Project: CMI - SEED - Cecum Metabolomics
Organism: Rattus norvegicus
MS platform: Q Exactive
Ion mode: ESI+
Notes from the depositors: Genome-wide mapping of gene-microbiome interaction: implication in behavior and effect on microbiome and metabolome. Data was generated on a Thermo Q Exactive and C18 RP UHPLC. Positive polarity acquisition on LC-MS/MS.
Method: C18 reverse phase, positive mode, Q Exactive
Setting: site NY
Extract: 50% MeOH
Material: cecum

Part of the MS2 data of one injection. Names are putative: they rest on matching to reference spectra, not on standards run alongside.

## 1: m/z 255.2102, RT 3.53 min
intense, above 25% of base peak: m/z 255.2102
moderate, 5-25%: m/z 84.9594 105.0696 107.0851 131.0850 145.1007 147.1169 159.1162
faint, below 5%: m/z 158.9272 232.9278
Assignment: Ion formula C19H27+; adduct and structure open. Likely class: Steroids and steroid derivatives.
Peak formulas, by exact mass: m/z 105.0696 C8H9+; m/z 107.0851 C8H11+; m/z 131.0850 C10H11+; m/z 145.1007 C11H13+; m/z 147.1169 C11H15+; m/z 159.1162 C12H15+; m/z 255.2102 C19H27+ precursor

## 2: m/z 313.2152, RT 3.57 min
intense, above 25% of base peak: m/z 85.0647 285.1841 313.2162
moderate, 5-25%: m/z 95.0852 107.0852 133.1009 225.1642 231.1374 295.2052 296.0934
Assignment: Ion formula C21H29O2+; adduct and structure open. Likely class: Steroids and steroid derivatives.
Peak formulas, by exact mass: m/z 85.0647 C5H9O+; m/z 95.0852 C7H11+; m/z 107.0852 C8H11+; m/z 133.1009 C10H13+; m/z 225.1642 C17H21+; m/z 231.1374 C15H19O2+; m/z 285.1841 C19H25O2+; m/z 295.2052 C21H27O+; m/z 313.2162 C21H29O2+ precursor

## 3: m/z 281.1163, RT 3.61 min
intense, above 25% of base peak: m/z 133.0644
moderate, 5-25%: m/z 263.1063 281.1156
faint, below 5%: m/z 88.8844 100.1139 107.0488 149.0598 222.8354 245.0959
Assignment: Ion formula C18H17O3+; adduct and structure open. Likely class: Furanoid lignans.
Peak formulas, by exact mass: m/z 133.0644 C9H9O+; m/z 149.0598 C9H9O2+; m/z 245.0959 C18H13O+; m/z 263.1063 C18H15O2+; m/z 281.1156 C18H17O3+ precursor
Structure candidates for C18H18O4 [M+H-H2O]+, most likely first: 0.30 Enterolactone, O=C1OCC(Cc2cccc(O)c2)C1Cc1cccc(O)c1; 0.70 other

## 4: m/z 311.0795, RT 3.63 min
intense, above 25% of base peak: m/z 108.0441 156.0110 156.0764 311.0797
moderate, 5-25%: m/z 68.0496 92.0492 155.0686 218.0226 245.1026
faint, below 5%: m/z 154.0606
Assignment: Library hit: Sulfadimethoxine; C12H14N4O4S; [M+H]+; COc1cc(NS(=O)(=O)c2ccc(N)cc2)nc(OC)n1. The spectrum does not separate it from Sulfadoxine (COc1ncnc(NS(=O)(=O)c2ccc(N)cc2)c1OC).
Peak formulas, by exact mass: m/z 92.0492 C6H6N+; m/z 108.0441 C6H6NO+; m/z 154.0606 C6H8N3O2+; m/z 156.0110 C6H6NO2S+; m/z 156.0764 C6H10N3O2+; m/z 218.0226 C6H8N3O4S+; m/z 245.1026 C12H13N4O2+; m/z 311.0797 C12H15N4O4S+ precursor

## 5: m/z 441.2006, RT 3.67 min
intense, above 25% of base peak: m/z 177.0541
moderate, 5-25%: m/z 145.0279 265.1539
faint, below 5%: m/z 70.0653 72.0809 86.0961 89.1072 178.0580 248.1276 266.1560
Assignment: [M+H]+, C24H28N2O6, COc1cc(C=CC(=O)NCCCCNC(=O)C=Cc2ccc(O)c(OC)c2)ccc1O, Diferuloyl putrescine [level 2] A positional isomer or stereoisomer could give the same spectrum.
Peak formulas, by exact mass: m/z 145.0279 C9H5O2+; m/z 177.0541 C10H9O3+ feruloyl acylium; m/z 248.1276 C14H18NO3+ from *CCCCNC(=O)C=Cc1ccc(O)c(OC)c1; m/z 265.1539 C14H21N2O3+ from *NCCCCNC(=O)C=Cc1ccc(O)c(OC)c1

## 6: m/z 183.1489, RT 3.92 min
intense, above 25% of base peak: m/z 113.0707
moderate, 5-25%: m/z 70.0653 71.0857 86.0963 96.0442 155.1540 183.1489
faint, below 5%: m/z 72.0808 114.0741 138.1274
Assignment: Ion formula C10H19N2O+; adduct and structure open.
Peak formulas, by exact mass: m/z 70.0653 C4H8N+; m/z 71.0857 C5H11+; m/z 86.0963 C5H12N+; m/z 96.0442 C5H6NO+; m/z 113.0707 C5H9N2O+; m/z 155.1540 C9H19N2+; m/z 183.1489 C10H19N2O+ precursor

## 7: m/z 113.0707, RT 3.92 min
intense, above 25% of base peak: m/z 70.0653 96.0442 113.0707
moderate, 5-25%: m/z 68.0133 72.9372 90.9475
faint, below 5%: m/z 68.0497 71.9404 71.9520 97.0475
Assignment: Ion formula C5H9N2O+; adduct and structure open.
Peak formulas, by exact mass: m/z 68.0133 C3H2NO+; m/z 70.0653 C4H8N+; m/z 96.0442 C5H6NO+; m/z 113.0707 C5H9N2O+ precursor

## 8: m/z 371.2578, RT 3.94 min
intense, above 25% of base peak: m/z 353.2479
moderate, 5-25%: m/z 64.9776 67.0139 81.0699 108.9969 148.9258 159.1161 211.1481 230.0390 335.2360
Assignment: Ion formula C24H35O3+; adduct and structure open.
Peak formulas, by exact mass: m/z 81.0699 C6H9+; m/z 159.1161 C12H15+; m/z 211.1481 C16H19+; m/z 335.2360 C24H31O+; m/z 353.2479 C24H33O2+

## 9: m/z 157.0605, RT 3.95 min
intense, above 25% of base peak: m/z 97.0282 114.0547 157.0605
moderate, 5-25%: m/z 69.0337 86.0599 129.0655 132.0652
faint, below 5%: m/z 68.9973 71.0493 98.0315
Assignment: Ion formula C6H9N2O3+; adduct and structure open. Likely class: Diazines. Possibly formed in the source.
Peak formulas, by exact mass: m/z 68.9973 C3HO2+; m/z 69.0337 C4H5O+; m/z 86.0599 C4H8NO+; m/z 97.0282 C5H5O2+; m/z 114.0547 C5H8NO2+; m/z 129.0655 C5H9N2O2+; m/z 157.0605 C6H9N2O3+ precursor

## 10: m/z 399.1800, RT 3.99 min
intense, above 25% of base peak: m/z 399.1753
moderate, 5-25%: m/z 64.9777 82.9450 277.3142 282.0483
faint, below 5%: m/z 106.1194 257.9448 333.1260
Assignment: No confident match or formula.

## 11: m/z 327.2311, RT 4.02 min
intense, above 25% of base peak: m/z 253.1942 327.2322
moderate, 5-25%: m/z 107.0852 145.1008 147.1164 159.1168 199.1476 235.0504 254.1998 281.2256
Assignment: Ion formula C22H31O2+; adduct and structure open.
Peak formulas, by exact mass: m/z 107.0852 C8H11+; m/z 145.1008 C11H13+; m/z 147.1164 C11H15+; m/z 159.1168 C12H15+; m/z 199.1476 C15H19+; m/z 253.1942 C19H25+; m/z 281.2256 C21H29+; m/z 327.2322 C22H31O2+ precursor

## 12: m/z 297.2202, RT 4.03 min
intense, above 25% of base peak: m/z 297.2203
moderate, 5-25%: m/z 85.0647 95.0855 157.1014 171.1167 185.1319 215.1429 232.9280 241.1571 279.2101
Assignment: Ion formula C21H29O+; adduct and structure open. Likely class: Steroids and steroid derivatives.
Peak formulas, by exact mass: m/z 85.0647 C5H9O+; m/z 95.0855 C7H11+; m/z 157.1014 C12H13+; m/z 171.1167 C13H15+; m/z 185.1319 C14H17+; m/z 215.1429 C15H19O+; m/z 279.2101 C21H27+; m/z 297.2203 C21H29O+ precursor
Structure candidates, most likely first: 0.34 CC(=O)C1CCC2C3=CC=C4C=CCCC4(C)C3CCC12C as [M+H]+; 0.18 7-Dehydropregnenolone, CC(=O)C1CCC2C3=CC=C4CC(O)CCC4(C)C3CCC12C as [M+H-H2O]+; 0.48 other

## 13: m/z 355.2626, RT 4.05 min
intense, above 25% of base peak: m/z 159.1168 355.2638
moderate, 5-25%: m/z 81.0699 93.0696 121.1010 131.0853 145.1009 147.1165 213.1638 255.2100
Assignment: Ion formula C24H35O2+; adduct and structure open. Likely class: Steroids and steroid derivatives.
Peak formulas, by exact mass: m/z 81.0699 C6H9+; m/z 93.0696 C7H9+; m/z 121.1010 C9H13+; m/z 131.0853 C10H11+; m/z 145.1009 C11H13+; m/z 147.1165 C11H15+; m/z 159.1168 C12H15+; m/z 213.1638 C16H21+; m/z 255.2100 C19H27+; m/z 355.2638 C24H35O2+ precursor

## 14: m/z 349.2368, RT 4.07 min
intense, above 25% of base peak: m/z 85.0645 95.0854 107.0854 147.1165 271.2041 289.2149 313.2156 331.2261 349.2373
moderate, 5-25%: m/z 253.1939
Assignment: Likely formula C21H32O4 ([M+H]+, ion C21H33O4+). Likely class: Steroids and steroid derivatives.
Peak formulas, by exact mass: m/z 85.0645 C5H9O+; m/z 95.0854 C7H11+; m/z 107.0854 C8H11+; m/z 147.1165 C11H15+; m/z 253.1939 C19H25+; m/z 271.2041 C19H27O+; m/z 289.2149 C19H29O2+; m/z 313.2156 C21H29O2+; m/z 331.2261 C21H31O3+; m/z 349.2373 C21H33O4+ precursor
Structure candidates for C21H32O4 [M+H]+, most likely first: 0.35 CC(=O)C1(O)CCC2C3CCC4CC(O)CCC4(C)C3C(=O)CC21C; 0.09 CC(=O)C1CCC2C3CCC4CC(O)C(O)CC4(C)C3C(=O)CC12C; 0.08 Alfadolone, CC12CC(=O)C3C(CCC4CC(O)CCC43C)C1CCC2C(=O)CO; 0.04 CC(=O)C1CCC2C3CCC4CC(=O)C(O)(O)CC4(C)C3CCC12C; 0.03 CC(=O)C1CCC2C3CCC4CC5(O)CCC4(C)C3(O5)C(O)CC12C; 0.41 other

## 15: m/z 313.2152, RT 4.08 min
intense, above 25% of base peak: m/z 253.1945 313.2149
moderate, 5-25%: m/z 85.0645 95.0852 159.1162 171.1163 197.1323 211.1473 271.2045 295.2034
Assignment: Ion formula C21H29O2+; adduct and structure open.
Peak formulas, by exact mass: m/z 85.0645 C5H9O+; m/z 95.0852 C7H11+; m/z 159.1162 C12H15+; m/z 171.1163 C13H15+; m/z 197.1323 C15H17+; m/z 211.1473 C16H19+; m/z 253.1945 C19H25+; m/z 271.2045 C19H27O+; m/z 313.2149 C21H29O2+ precursor
Structure candidates, most likely first: 0.10 dydrogesterone, CC(=O)C1CCC2C3C=CC4=CC(=O)CCC4(C)C3CCC12C as [M+H]+; 0.07 11alpha,12alpha-Epoxy-5beta-pregnane-3,20-dione, CC(=O)C1CCC2C3CCC4CC(=O)CCC4(C)C3C3OC3C12C as [M+H-H2O]+; 0.03 CC(=O)C1CCC2C3=CCC4CC(=O)CCC4(C)C3CC(O)C12C as [M+H-H2O]+ (in silico); 0.80 other

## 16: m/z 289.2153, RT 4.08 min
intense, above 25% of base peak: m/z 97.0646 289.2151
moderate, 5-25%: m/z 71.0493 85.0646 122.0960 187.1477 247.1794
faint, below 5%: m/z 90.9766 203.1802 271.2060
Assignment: Likely formula C19H28O2 ([M+H]+, ion C19H29O2+).
Peak formulas, by exact mass: m/z 71.0493 C4H7O+; m/z 85.0646 C5H9O+; m/z 97.0646 C6H9O+; m/z 187.1477 C14H19+; m/z 271.2060 C19H27O+; m/z 289.2151 C19H29O2+ precursor
Structure candidates for C19H28O2 [M+H]+, most likely first: 0.09 CC(=O)C1(C)CCC2C(CCC3=CC(=O)CCC32C)C1C; 0.05 CC12CCC3C(CCC4CCC(=O)CC43C)C1CCC2=O; 0.04 17beta-hydroxy-5-androsten-3-one, CC12CCC(=O)CC1=CCC1C2CCC2(C)C(O)CCC12; 0.82 other

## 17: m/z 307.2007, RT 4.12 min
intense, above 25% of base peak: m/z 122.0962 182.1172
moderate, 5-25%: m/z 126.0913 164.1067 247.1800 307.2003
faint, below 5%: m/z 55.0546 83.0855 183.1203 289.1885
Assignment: Ion formula probably C17H27N2O3+.
Peak formulas, by exact mass: m/z 83.0855 C6H11+; m/z 122.0962 C8H12N+; m/z 126.0913 C7H12NO+; m/z 164.1067 C10H14NO+; m/z 182.1172 C10H16NO2+; m/z 247.1800 C15H23N2O+; m/z 307.2003 C17H27N2O3+ precursor

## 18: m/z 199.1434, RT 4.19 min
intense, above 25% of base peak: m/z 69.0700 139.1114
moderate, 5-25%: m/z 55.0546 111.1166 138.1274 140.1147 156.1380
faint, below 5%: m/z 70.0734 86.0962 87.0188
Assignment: Ion formula C10H19N2O2+; adduct and structure open.
Peak formulas, by exact mass: m/z 55.0546 C4H7+; m/z 69.0700 C5H9+; m/z 87.0188 C2H3N2O2+; m/z 111.1166 C8H15+; m/z 138.1274 C9H16N+; m/z 139.1114 C9H15O+; m/z 156.1380 C9H18NO+

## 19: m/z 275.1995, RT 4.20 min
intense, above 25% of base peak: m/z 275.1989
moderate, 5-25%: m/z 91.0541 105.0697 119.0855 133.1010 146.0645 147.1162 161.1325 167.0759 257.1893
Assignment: Ion formula C18H27O2+; adduct and structure open. Likely class: Fatty Acyls.
Peak formulas, by exact mass: m/z 91.0541 C7H7+; m/z 105.0697 C8H9+; m/z 119.0855 C9H11+; m/z 133.1010 C10H13+; m/z 147.1162 C11H15+; m/z 161.1325 C12H17+; m/z 257.1893 C18H25O+; m/z 275.1989 C18H27O2+ precursor

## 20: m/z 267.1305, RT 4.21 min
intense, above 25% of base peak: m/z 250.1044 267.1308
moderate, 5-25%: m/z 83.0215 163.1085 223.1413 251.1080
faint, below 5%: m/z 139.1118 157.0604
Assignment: Likely formula C11H20N2O4 ([M+Na]+, ion C11H20N2NaO4+).
Peak formulas, by exact mass: m/z 163.1085 C9H16NaO+; m/z 223.1413 C10H20N2NaO2+; m/z 250.1044 C11H17NNaO4+; m/z 267.1308 C11H20N2NaO4+ precursor
Structure candidates for C11H20N2O4 [M+Na]+, most likely first: 0.25 2-(carbamoylcarbamoyl)-2-ethyl-3-methylhexanoic acid, CCCC(C)C(CC)(C(=O)O)C(=O)NC(N)=O; 0.75 other

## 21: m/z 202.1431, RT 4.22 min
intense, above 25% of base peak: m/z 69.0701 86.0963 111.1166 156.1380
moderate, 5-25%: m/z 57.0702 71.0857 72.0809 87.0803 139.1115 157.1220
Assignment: Likely formula C10H19NO3 ([M+H]+, ion C10H20NO3+).
Peak formulas, by exact mass: m/z 57.0702 C4H9+; m/z 69.0701 C5H9+; m/z 71.0857 C5H11+; m/z 72.0809 C4H10N+; m/z 86.0963 C5H12N+; m/z 87.0803 C5H11O+; m/z 111.1166 C8H15+; m/z 139.1115 C9H15O+; m/z 156.1380 C9H18NO+; m/z 157.1220 C9H17O2+

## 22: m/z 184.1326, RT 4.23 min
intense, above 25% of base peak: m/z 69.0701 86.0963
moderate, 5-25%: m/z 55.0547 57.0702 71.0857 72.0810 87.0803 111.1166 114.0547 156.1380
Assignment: Ion formula C10H18NO2+; adduct and structure open.
Peak formulas, by exact mass: m/z 55.0547 C4H7+; m/z 57.0702 C4H9+; m/z 69.0701 C5H9+; m/z 71.0857 C5H11+; m/z 72.0810 C4H10N+; m/z 86.0963 C5H12N+; m/z 87.0803 C5H11O+; m/z 111.1166 C8H15+; m/z 114.0547 C5H8NO2+; m/z 156.1380 C9H18NO+

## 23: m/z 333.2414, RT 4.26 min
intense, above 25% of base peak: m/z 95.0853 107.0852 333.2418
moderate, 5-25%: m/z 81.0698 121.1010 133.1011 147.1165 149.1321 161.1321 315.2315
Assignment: Ion formula C21H33O3+; adduct and structure open.
Peak formulas, by exact mass: m/z 81.0698 C6H9+; m/z 95.0853 C7H11+; m/z 107.0852 C8H11+; m/z 121.1010 C9H13+; m/z 133.1011 C10H13+; m/z 147.1165 C11H15+; m/z 149.1321 C11H17+; m/z 161.1321 C12H17+; m/z 315.2315 C21H31O2+; m/z 333.2418 C21H33O3+ precursor
Structure candidates, most likely first: 0.30 Alfaxalone, CC(=O)C1CCC2C3CCC4CC(O)CCC4(C)C3C(=O)CC12C as [M+H]+; 0.07 Tetrahydrodeoxycortisol, CC12CCC(O)CC1CCC1C2CCC2(C)C1CCC2(O)C(=O)CO as [M+H-H2O]+; 0.05 CC12CCC(O)CC1CCC1C2CCC2(C)C1CCC2(O)CC(=O)O as [M+H-H2O]+; 0.58 other

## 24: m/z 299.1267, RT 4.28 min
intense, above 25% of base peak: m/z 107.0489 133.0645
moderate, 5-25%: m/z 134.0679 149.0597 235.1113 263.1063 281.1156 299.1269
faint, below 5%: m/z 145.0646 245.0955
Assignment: Level 2: Enterolactone | C18H18O4 | [M+H]+ | O=C1OCC(Cc2cccc(O)c2)C1Cc1cccc(O)c1. (Furanoid lignans).
Peak formulas, by exact mass: m/z 107.0489 C7H7O+ from *Cc1cccc(O)c1; m/z 133.0645 C9H9O+; m/z 145.0646 C10H9O+; m/z 149.0597 C9H9O2+; m/z 235.1113 C17H15O+; m/z 245.0955 C18H13O+; m/z 263.1063 C18H15O2+; m/z 281.1156 C18H17O3+; m/z 299.1269 C18H19O4+ precursor

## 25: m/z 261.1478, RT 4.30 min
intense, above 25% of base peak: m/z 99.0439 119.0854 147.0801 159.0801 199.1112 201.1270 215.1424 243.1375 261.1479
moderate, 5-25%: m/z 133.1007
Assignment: Ion formula C16H21O3+; adduct and structure open.
Peak formulas, by exact mass: m/z 99.0439 C5H7O2+; m/z 119.0854 C9H11+; m/z 133.1007 C10H13+; m/z 147.0801 C10H11O+; m/z 159.0801 C11H11O+; m/z 199.1112 C14H15O+; m/z 201.1270 C14H17O+; m/z 215.1424 C15H19O+; m/z 243.1375 C16H19O2+; m/z 261.1479 C16H21O3+ precursor

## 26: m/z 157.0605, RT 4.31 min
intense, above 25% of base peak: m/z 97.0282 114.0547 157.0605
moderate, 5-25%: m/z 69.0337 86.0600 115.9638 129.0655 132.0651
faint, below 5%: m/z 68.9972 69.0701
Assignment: Ion formula C6H9N2O3+; adduct and structure open. Possibly formed in the source.
Peak formulas, by exact mass: m/z 68.9972 C3HO2+; m/z 69.0337 C4H5O+; m/z 69.0701 C5H9+; m/z 86.0600 C4H8NO+; m/z 97.0282 C5H5O2+; m/z 114.0547 C5H8NO2+; m/z 129.0655 C5H9N2O2+; m/z 157.0605 C6H9N2O3+ precursor

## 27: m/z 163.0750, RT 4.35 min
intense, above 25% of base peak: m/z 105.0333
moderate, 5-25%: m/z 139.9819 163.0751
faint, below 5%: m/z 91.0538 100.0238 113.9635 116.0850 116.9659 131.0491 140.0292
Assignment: Ion formula C10H11O2+; adduct and structure open.
Peak formulas, by exact mass: m/z 105.0333 C7H5O+; m/z 163.0751 C10H11O2+ precursor
Structure candidates, most likely first: 0.04 3-hydroxypropyl benzoate, O=C(OCCCO)c1ccccc1 as [M+H-H2O]+; 0.04 Benzoylacetone, CC(=O)CC(=O)c1ccccc1 as [M+H]+; 0.04 Allyl benzoate, C=CCOC(=O)c1ccccc1 as [M+H]+; 0.88 other

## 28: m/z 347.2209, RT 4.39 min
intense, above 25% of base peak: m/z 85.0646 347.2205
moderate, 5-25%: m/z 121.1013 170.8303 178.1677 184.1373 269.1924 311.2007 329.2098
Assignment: Likely formula C21H30O4 ([M+H]+, ion C21H31O4+). Likely class: Steroids and steroid derivatives.
Peak formulas, by exact mass: m/z 85.0646 C5H9O+; m/z 121.1013 C9H13+; m/z 311.2007 C21H27O2+; m/z 329.2098 C21H29O3+; m/z 347.2205 C21H31O4+ precursor
Structure candidates for C21H30O4 [M+H]+, most likely first: 0.05 CC(=O)C1CCC2C3=CC(=O)C4CC(O)C(O)CC4(C)C3CCC12C; 0.05 CC(=O)C1CCC2C3C(=O)C=C4CC(O)CCC4(C)C3C(O)CC12C; 0.05 6beta,11alpha-Dihydroxyprogesterone, CC(=O)C1CCC2C3CC(O)C4=CC(=O)CCC4(C)C3C(O)CC12C; 0.05 CC(=O)C1CCC2C3CC(O)C4=CC(=O)CCC4(C)C3(O)CCC12C; 0.03 CC(=O)C1CCC2C3CC(O)C4=CC(=O)CC(O)C4(C)C3CCC12C; 0.77 other

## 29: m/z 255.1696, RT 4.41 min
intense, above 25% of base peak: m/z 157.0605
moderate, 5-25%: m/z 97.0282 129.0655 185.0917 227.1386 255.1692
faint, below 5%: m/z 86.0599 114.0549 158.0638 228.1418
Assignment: Likely formula C13H22N2O3 ([M+H]+, ion C13H23N2O3+).
Peak formulas, by exact mass: m/z 97.0282 C5H5O2+; m/z 129.0655 C5H9N2O2+; m/z 157.0605 C6H9N2O3+; m/z 185.0917 C8H13N2O3+; m/z 227.1386 C11H19N2O3+; m/z 255.1692 C13H23N2O3+ precursor
Structure candidates for C13H22N2O3 [M+H]+, most likely first: 0.13 1,5-diethyl-5-pentan-2-yl-1,3-diazinane-2,4,6-trione, CCCC(C)C1(CC)C(=O)NC(=O)N(CC)C1=O; 0.04 5,5-diethyl-1-pentan-3-yl-1,3-diazinane-2,4,6-trione, CCC(CC)N1C(=O)NC(=O)C(CC)(CC)C1=O; 0.83 other

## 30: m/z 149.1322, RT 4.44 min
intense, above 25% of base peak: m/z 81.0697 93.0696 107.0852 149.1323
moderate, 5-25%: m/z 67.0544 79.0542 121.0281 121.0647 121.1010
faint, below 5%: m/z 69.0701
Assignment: Ion formula C11H17+; adduct and structure open.
Peak formulas, by exact mass: m/z 67.0544 C5H7+; m/z 69.0701 C5H9+; m/z 79.0542 C6H7+; m/z 81.0697 C6H9+; m/z 93.0696 C7H9+; m/z 107.0852 C8H11+; m/z 121.1010 C9H13+; m/z 149.1323 C11H17+ precursor

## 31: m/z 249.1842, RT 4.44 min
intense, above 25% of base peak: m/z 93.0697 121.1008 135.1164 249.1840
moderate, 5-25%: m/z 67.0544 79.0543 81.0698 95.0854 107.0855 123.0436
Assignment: Ion formula C16H25O2+; adduct and structure open.
Peak formulas, by exact mass: m/z 67.0544 C5H7+; m/z 79.0543 C6H7+; m/z 81.0698 C6H9+; m/z 93.0697 C7H9+; m/z 95.0854 C7H11+; m/z 107.0855 C8H11+; m/z 121.1008 C9H13+; m/z 123.0436 C7H7O2+; m/z 135.1164 C10H15+; m/z 249.1840 C16H25O2+ precursor

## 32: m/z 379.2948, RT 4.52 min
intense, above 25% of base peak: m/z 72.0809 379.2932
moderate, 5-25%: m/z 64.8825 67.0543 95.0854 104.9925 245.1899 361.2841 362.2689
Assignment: Ion formula C22H39N2O3+; adduct and structure open.
Peak formulas, by exact mass: m/z 67.0543 C5H7+; m/z 72.0809 C4H10N+; m/z 95.0854 C7H11+; m/z 245.1899 C17H25O+; m/z 361.2841 C22H37N2O2+; m/z 362.2689 C22H36NO3+; m/z 379.2932 C22H39N2O3+ precursor

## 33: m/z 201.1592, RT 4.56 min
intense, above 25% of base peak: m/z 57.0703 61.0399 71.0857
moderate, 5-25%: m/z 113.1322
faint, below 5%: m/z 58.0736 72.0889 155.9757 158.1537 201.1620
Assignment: Likely formula C10H20N2O2 ([M+H]+, ion C10H21N2O2+).
Peak formulas, by exact mass: m/z 57.0703 C4H9+; m/z 71.0857 C5H11+; m/z 113.1322 C8H17+; m/z 158.1537 C9H20NO+

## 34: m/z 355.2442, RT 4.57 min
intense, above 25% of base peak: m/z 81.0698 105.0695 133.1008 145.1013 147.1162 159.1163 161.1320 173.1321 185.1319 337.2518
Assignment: Unassigned.

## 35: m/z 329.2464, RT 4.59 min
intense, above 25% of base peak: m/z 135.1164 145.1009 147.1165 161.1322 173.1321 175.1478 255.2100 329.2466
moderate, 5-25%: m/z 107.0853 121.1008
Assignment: Ion formula C22H33O2+; adduct and structure open. Likely class: Steroids and steroid derivatives.
Peak formulas, by exact mass: m/z 107.0853 C8H11+; m/z 121.1008 C9H13+; m/z 135.1164 C10H15+; m/z 145.1009 C11H13+; m/z 147.1165 C11H15+; m/z 161.1322 C12H17+; m/z 173.1321 C13H17+; m/z 175.1478 C13H19+; m/z 255.2100 C19H27+; m/z 329.2466 C22H33O2+ precursor

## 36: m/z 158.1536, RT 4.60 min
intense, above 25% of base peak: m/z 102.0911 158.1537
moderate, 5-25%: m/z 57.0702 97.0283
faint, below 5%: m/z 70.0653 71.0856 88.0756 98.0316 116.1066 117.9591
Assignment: Likely formula C9H19NO ([M+H]+, ion C9H20NO+).
Peak formulas, by exact mass: m/z 57.0702 C4H9+; m/z 70.0653 C4H8N+; m/z 71.0856 C5H11+; m/z 88.0756 C4H10NO+; m/z 102.0911 C5H12NO+; m/z 158.1537 C9H20NO+ precursor

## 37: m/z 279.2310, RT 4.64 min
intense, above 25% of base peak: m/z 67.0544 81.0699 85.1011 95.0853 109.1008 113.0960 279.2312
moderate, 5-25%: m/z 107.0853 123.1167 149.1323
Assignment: Ion formula C18H31O2+; adduct and structure open.
Peak formulas, by exact mass: m/z 67.0544 C5H7+; m/z 81.0699 C6H9+; m/z 85.1011 C6H13+; m/z 95.0853 C7H11+; m/z 107.0853 C8H11+; m/z 109.1008 C8H13+; m/z 113.0960 C7H13O+; m/z 123.1167 C9H15+; m/z 149.1323 C11H17+; m/z 279.2312 C18H31O2+ precursor

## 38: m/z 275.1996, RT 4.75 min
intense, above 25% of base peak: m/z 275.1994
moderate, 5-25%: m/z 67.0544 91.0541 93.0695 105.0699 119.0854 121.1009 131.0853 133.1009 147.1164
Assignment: Ion formula C18H27O2+; adduct and structure open. Likely class: Fatty Acyls.
Peak formulas, by exact mass: m/z 67.0544 C5H7+; m/z 91.0541 C7H7+; m/z 93.0695 C7H9+; m/z 105.0699 C8H9+; m/z 119.0854 C9H11+; m/z 121.1009 C9H13+; m/z 131.0853 C10H11+; m/z 133.1009 C10H13+; m/z 147.1164 C11H15+; m/z 275.1994 C18H27O2+ precursor
